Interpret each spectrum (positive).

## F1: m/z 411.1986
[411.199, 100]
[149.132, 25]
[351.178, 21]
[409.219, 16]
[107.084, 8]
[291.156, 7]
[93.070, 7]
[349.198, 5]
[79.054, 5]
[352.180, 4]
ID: C19H32NaO8+; most likely C19H32O8 as [M+Na]+. No structure assigned. (p = 0.95). Observed at 3.6 min.

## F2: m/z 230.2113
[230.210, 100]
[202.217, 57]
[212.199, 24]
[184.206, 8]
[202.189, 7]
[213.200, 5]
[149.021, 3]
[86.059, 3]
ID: C13H28NO2+; most likely C13H27NO2 as [M+H]+. No structure assigned. (p = 0.96). Observed at 3.7 min.

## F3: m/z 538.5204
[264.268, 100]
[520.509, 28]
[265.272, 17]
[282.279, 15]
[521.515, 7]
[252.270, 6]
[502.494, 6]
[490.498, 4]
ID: ceramide; Cer 18:1;O2/16:0; C34H67NO3; [M+H]+. Observed at 8.9 min.

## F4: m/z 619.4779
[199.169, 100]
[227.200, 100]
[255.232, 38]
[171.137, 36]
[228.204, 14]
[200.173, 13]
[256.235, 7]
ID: Ion formula C34H67O9+; adduct and structure open. Another ion of the same compound would help confirm this. (p = 0.96). Observed at 7.3 min.

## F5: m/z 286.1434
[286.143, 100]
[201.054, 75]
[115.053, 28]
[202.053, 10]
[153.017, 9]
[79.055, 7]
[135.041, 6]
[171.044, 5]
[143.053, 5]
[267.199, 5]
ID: Ion formula C17H20NO3+; adduct and structure open. Class: Benzodioxoles. (p = 1.00). Observed at 3.8 min.

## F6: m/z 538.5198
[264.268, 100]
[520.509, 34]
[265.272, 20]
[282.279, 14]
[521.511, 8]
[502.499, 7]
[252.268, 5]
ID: Level 3: Cer 18:1;O2/16:0 | C34H67NO3 | [M+H]+. Observed at 8.9 min.

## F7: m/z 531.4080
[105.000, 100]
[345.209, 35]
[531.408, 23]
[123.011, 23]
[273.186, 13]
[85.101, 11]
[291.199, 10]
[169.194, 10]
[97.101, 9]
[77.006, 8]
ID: C30H59O5S+; most likely C30H58O5S as [M+H]+. No structure assigned. Class: Carboxylic acids and derivatives. (p = 0.96). Observed at 8.1 min.
Candidates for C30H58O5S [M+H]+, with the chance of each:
0.44 Didodecyl 3,3'-sulphinylbispropionate, CCCCCCCCCCCCOC(=O)CC[S+]([O-])CCC(=O)OCCCCCCCCCCCC
0.04 CCCCCCCCCCCCOC(=O)CCSCCC(=O)OCCCCCCC(O)CCCCC
0.03 CCCCCCCCCCCCOC(=O)CCSCC(O)C(=O)OCCCCCCCCCCCC
0.03 CCCCCCCCCCCCOC(=O)CCSCCC(=O)OCCCCCCCCCCCCO (in silico)
0.46 none of these

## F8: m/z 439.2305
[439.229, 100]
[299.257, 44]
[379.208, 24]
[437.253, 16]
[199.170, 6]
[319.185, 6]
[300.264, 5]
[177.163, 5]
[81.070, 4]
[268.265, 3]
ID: C21H36NaO8+; most likely C21H36O8 as [M+Na]+. No structure assigned. (p = 0.98). Observed at 4.0 min.

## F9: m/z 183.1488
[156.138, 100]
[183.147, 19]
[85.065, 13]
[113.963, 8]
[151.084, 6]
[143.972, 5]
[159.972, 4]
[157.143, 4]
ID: C10H19N2O+; most likely C10H18N2O as [M+H]+. No structure assigned. (p = 0.97). Observed at 3.8 min.

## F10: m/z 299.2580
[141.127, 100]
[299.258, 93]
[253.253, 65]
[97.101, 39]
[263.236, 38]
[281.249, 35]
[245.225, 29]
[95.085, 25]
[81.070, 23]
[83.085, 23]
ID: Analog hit: FA 18:2 | [M+H]+ | delta +18.0106 | +H2O. 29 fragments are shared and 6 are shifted. Ion formula C18H35O3+. The formula is firmer than the structure. Observed at 5.3 min.

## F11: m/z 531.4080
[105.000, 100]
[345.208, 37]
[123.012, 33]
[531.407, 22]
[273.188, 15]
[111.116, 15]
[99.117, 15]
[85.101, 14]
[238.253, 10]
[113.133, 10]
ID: CCCCCCCCCCCCOC(=O)CCSCCC(=O)OCCCCCCC(O)CCCCC or a close isomer (C30H58O5S, [M+H]+). Class: Carboxylic acids and derivatives. (p = 0.94). Observed at 8.2 min.
Candidates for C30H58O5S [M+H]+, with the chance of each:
0.21 Didodecyl 3,3'-sulphinylbispropionate, CCCCCCCCCCCCOC(=O)CC[S+]([O-])CCC(=O)OCCCCCCCCCCCC
0.12 CCCCCCCCCCCCOC(=O)CCSCCC(=O)OCCCCCCC(O)CCCCC
0.67 none of these

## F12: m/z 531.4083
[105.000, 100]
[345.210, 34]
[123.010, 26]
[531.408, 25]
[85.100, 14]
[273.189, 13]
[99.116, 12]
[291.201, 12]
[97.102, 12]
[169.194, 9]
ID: C30H58O5S, [M+H]+, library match (level 2). SMILES CCCCCCCCCCCCOC(=O)CCSCCC(=O)OCCCCCCC(O)CCCCC Chain isomers are possible. (Organic acids and derivatives > Carboxylic acids and derivatives). Observed at 8.2 min.

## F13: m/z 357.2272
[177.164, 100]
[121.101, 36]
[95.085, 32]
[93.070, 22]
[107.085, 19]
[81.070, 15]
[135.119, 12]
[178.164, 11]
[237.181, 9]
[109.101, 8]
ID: C19H33O6+; most likely C19H32O6 as [M+H]+. No structure assigned. (p = 0.96). Observed at 4.0 min.

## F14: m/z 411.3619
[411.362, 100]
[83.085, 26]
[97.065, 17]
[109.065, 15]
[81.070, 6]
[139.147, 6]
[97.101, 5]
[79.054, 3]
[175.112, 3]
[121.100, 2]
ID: Ion formula C29H47O+; adduct and structure open. Class: Steroids and steroid derivatives. (p = 1.00). Observed at 9.1 min.

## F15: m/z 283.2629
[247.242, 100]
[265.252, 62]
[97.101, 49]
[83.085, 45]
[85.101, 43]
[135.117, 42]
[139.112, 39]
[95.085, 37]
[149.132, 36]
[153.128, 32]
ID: Ion formula C18H35O2+; adduct and structure open. (p = 1.00). Observed at 5.1 min.

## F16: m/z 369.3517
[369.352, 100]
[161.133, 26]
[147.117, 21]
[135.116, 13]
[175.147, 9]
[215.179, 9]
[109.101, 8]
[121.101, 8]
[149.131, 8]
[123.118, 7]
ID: Ion formula C27H45+; adduct and structure open. Class: Steroids and steroid derivatives. (p = 1.00). Observed at 9.3 min.

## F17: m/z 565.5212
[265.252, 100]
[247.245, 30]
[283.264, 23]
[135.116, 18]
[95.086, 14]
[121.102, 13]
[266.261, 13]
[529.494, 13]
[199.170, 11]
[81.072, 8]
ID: Ion formula C36H69O4+; adduct and structure open. Class: Fatty Acyls. (p = 1.00). Observed at 10.0 min.

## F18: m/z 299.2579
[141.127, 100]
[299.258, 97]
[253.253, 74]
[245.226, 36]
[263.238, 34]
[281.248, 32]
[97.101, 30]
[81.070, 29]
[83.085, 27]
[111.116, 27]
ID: Ion formula C18H35O3+; adduct and structure open. Class: Fatty Acyls. (p = 1.00). Observed at 5.3 min.

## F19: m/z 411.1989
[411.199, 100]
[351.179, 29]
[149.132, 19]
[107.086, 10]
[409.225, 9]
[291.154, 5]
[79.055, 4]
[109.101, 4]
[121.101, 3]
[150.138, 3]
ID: C19H32NaO8+; most likely C19H32O8 as [M+Na]+. No structure assigned. Class: Carboxylic acids and derivatives. (p = 0.94). Observed at 3.6 min.

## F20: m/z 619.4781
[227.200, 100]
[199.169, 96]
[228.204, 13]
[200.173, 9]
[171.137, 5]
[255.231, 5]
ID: Ion formula C34H67O9+; adduct and structure open. Another ion of the same compound would help confirm this. (p = 0.92). Observed at 7.3 min.

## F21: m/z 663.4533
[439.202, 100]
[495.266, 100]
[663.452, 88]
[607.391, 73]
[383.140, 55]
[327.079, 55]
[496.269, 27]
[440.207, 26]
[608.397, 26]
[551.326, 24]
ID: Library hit: Tris(2,4-di-tert-butylphenyl)phosphate; C42H63O4P; [M+H]+; CC(C)(C)c1ccc(OP(=O)(Oc2ccc(C(C)(C)C)cc2C(C)(C)C)Oc2ccc(C(C)(C)C)cc2C(C)(C)C)c(C(C)(C)C)c1. (Organic acids and derivatives > Organic phosphoric acids and derivatives). Observed at 9.3 min.

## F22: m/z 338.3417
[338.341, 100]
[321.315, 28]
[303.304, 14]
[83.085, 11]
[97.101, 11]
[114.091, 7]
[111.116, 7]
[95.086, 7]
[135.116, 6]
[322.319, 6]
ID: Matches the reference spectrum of FA 22:1 amide: C22H43NO, ion [M+H]+. Belongs to fatty acid amide. Observed at 7.5 min.

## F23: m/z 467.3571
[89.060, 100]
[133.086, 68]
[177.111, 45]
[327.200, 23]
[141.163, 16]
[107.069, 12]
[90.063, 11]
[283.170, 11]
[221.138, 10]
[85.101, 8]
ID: C24H51O8+; most likely C24H50O8 as [M+H]+. No structure assigned. (p = 0.94). Observed at 4.1 min.
Candidates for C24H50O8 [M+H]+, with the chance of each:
0.47 CCCCCCCCCCOCCOCCOCCOCCOCCOCCOCCO
0.53 none of these

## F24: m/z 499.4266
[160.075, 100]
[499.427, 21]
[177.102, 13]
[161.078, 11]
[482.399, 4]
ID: Putatively N-behenoyl-5-hydroxytryptamide (C32H54N2O2, [M+H]+): CCCCCCCCCCCCCCCCCCCCCC(=O)NCCc1c[nH]c2ccc(O)cc12 Branching and double-bond position are not determined by this spectrum. Class: Indoles and derivatives. Observed at 7.9 min.

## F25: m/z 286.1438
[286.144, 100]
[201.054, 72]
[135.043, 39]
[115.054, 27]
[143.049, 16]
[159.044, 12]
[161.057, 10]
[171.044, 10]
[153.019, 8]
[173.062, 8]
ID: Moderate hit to Piperine, O=C(C=CC=Cc1ccc2c(c1)OCO2)N1CCCCC1; C17H19NO3 as [M+H]+. The formula is firmer than the structure. Observed at 3.7 min.

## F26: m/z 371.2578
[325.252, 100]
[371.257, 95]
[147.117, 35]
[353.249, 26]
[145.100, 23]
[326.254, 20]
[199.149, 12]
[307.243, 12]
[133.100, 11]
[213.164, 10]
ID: Ion formula C24H35O3+; adduct and structure open. Class: Steroids and steroid derivatives. (p = 1.00). Observed at 3.7 min.
Candidates, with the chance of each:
0.38 3,12-Diketocholanic acid, CC(CCC(=O)O)C1CCC2C3CCC4CC(=O)CCC4(C)C3CC(=O)C12C as [M+H-H2O]+
0.03 3-alpha-7-beta-12-keto, CC(CCC(=O)O)C1CCC2C3C(O)CC4CC(O)CCC4(C)C3CC(=O)C12C as [M+H-2H2O]+
0.59 none of these

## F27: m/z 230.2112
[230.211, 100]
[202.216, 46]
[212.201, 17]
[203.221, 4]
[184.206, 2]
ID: C13H28NO2+; most likely C13H27NO2 as [M+H]+. No structure assigned. (p = 0.97). Observed at 3.8 min.

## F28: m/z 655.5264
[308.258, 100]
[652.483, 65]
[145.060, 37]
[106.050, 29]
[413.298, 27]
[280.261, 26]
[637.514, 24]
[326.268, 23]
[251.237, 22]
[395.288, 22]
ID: C37H71N2O7+; most likely C37H70N2O7 as [M+H]+. No structure assigned. Class: Carboxylic acids and derivatives. (p = 0.99). Observed at 8.1 min.
Candidates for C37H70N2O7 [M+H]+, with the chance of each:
0.45 CC(C)CCCCCCCCCCCC(=O)OC(CCCCCCCCCCCC(C)C)CC(=O)NCC(=O)NC(CO)C(=O)O
0.07 NAGlySer 15:0/17:0, CCCCCCCCCCCCCCC(=O)OC(CCCCCCCC)CCCCCCCC(=O)NCC(=O)NC(CO)C(=O)O
0.48 none of these

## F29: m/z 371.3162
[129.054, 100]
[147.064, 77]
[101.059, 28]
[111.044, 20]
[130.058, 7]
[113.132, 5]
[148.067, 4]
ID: Level 2: Di(2-ethylhexyl) adipate | C22H42O4 | [M+H]+ | CCC(CCCC)COC(=O)CCCCC(=O)OCC(CC)CCCC. Observed at 7.3 min.

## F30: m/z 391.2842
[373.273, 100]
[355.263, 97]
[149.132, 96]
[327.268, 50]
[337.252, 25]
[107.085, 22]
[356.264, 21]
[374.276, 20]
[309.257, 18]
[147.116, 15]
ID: C24H39O4+; most likely C24H38O4 as [M+H]+. No structure assigned. Class: Steroids and steroid derivatives. (p = 0.96). Observed at 3.6 min.
Candidates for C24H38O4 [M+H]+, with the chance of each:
0.21 12-Ketolithocholic acid, CC(CCC(=O)O)C1CCC2C3CCC4CC(O)CCC4(C)C3CC(=O)C12C
0.06 3beta-Hydroxy-11-oxo-5beta-cholan-24-oic Acid, CC(CCC(=O)O)C1CCC2C3CCC4CC(O)CCC4(C)C3C(=O)CC12C
0.06 3a,7k-chenodeoxy-cholic-acid, CC(CCC(=O)O)C1CCC2C3C(=O)CC4CC(O)CCC4(C)C3CCC12C
0.03 7beta-Hydroxy-12-oxo-5beta-cholan-24-oic Acid, CC(CCC(=O)O)C1CCC2C3C(O)CC4CCCCC4(C)C3CC(=O)C12C
0.64 none of these

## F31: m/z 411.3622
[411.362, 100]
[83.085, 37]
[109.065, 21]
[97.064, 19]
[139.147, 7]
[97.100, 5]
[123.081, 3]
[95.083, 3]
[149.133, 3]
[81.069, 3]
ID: C29H47O+; most likely C29H46O as [M+H]+. No structure assigned. Class: Steroids and steroid derivatives. (p = 0.95). Observed at 9.1 min.
Candidates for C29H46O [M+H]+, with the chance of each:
0.49 Stigmasta-4,22-dien-3-one, CCC(C=CC(C)C1CCC2C3CCC4=CC(=O)CCC4(C)C3CCC12C)C(C)C
0.04 C=C(C)C(C)(C)CCC(C)C1CCC2C3CCC4=CC(=O)CCC4(C)C3CCC12C
0.04 CCC(=CCC(C)C)C(C)C1CCC2C3CCC4=CC(=O)CCC4(C)C3CCC12C
0.43 none of these

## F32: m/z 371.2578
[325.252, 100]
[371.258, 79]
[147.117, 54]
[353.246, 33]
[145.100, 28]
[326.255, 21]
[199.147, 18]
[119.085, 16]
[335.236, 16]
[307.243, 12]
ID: Ion formula C24H35O3+; adduct and structure open. Class: Steroids and steroid derivatives. (p = 1.00). Observed at 3.7 min.

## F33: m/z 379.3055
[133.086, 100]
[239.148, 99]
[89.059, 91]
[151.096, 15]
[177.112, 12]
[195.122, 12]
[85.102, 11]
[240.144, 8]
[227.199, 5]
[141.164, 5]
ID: C20H43O6+; most likely C20H42O6 as [M+H]+. No structure assigned. Class: Organooxygen compounds. (p = 0.96). Observed at 4.1 min.
Candidates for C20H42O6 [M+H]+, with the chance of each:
0.43 2-[2-[2-[2-(2-decoxyethoxy)ethoxy]ethoxy]ethoxy]ethanol, CCCCCCCCCCOCCOCCOCCOCCOCCO
0.17 CCCCCCCCC(C)OCCOCCOCCOCCOCCO
0.04 CCCCCCC(C)CCOCCOCCOCCOCCOCCO
0.36 none of these

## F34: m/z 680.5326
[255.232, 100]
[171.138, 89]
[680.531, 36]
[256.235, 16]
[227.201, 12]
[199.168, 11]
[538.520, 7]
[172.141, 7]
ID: C36H74NO10+; most likely C36H70O10 as [M+NH4]+. No structure assigned. (p = 0.98). Observed at 7.2 min.
Candidates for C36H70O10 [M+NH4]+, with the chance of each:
0.20 CCCCCCCCCCCCCC(=O)OCCOCCOCCOCCOCCOCCOCCOC(=O)CCCCCCC (in silico)
0.80 none of these

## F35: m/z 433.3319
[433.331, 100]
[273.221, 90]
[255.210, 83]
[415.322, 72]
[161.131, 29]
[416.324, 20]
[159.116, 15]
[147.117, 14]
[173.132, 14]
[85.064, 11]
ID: C27H45O4+; most likely C27H44O4 as [M+H]+. No structure assigned. (p = 0.95). Observed at 4.8 min.

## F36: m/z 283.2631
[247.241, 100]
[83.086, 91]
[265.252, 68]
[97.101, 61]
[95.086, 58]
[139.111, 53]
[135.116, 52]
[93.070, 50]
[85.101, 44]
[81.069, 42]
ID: Ion formula C18H35O2+; adduct and structure open. (p = 1.00). Observed at 5.1 min.

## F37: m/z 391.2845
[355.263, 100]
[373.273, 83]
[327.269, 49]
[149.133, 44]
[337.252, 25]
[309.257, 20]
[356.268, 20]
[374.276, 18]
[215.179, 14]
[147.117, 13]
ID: C24H39O4+; most likely C24H38O4 as [M+H]+. No structure assigned. Class: Steroids and steroid derivatives. (p = 0.96). Observed at 3.6 min.
Candidates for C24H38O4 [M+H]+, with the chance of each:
0.21 12-Ketolithocholic acid, CC(CCC(=O)O)C1CCC2C3CCC4CC(O)CCC4(C)C3CC(=O)C12C
0.06 3beta-Hydroxy-11-oxo-5beta-cholan-24-oic Acid, CC(CCC(=O)O)C1CCC2C3CCC4CC(O)CCC4(C)C3C(=O)CC12C
0.06 3a,7k-chenodeoxy-cholic-acid, CC(CCC(=O)O)C1CCC2C3C(=O)CC4CC(O)CCC4(C)C3CCC12C
0.03 7beta-Hydroxy-12-oxo-5beta-cholan-24-oic Acid, CC(CCC(=O)O)C1CCC2C3C(O)CC4CCCCC4(C)C3CC(=O)C12C
0.64 none of these

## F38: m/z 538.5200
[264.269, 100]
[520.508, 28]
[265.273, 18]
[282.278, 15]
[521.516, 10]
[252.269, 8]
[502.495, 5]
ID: Cer 18:1;O2/16:0, C34H67NO3, [M+H]+; ceramide by its class-specific fragments. Observed at 9.0 min.

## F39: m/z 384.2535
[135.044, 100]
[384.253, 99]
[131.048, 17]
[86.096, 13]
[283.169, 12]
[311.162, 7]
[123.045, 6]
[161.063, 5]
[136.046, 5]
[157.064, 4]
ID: C24H33NO3, [M+H]+: guineensine or an isomer (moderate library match). C(=CCCCCCCC=CC=CC(=O)NCC(C)C)c1ccc2c(c1)OCO2 Chain, branch and double-bond positions are not determined. Observed at 5.7 min.

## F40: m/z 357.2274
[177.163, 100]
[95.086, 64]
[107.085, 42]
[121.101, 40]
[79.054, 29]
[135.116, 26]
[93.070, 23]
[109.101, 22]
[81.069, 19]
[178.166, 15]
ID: C19H33O6+; most likely C19H32O6 as [M+H]+. No structure assigned. (p = 0.96). Observed at 4.0 min.

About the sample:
Sample origin: Homo sapiens
MS platform: maXis
This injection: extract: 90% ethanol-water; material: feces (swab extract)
Data set: AMG Veg 500 09222016
